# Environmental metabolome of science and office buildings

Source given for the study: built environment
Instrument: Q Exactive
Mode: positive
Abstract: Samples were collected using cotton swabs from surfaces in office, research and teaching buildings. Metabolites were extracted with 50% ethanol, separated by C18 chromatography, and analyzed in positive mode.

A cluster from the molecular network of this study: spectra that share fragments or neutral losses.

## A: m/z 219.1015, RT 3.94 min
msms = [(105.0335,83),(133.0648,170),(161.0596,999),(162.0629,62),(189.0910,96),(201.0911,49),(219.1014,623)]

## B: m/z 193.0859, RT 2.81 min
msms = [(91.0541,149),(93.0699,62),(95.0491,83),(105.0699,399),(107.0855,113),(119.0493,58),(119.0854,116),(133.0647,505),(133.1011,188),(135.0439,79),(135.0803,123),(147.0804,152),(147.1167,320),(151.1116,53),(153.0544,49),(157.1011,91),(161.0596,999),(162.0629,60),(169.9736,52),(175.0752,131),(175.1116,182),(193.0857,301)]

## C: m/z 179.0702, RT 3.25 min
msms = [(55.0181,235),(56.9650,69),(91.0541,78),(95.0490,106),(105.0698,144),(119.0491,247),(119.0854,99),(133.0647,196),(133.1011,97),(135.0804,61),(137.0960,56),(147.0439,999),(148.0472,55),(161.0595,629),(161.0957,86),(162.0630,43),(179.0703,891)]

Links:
B vs C: delta m/z 14.0157, +CH2
A vs B: delta m/z 26.0156, +C2H2

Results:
C: [M+H]+ of Coniferyl aldehyde (C10H10O3); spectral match. COc1cc(C=CC=O)ccc1O
B: Composition C11H13O3+; not identified further. Confidence 1.00.
A: C13H15O3+; most likely C13H14O3 as [M+H]+. No structure assigned.
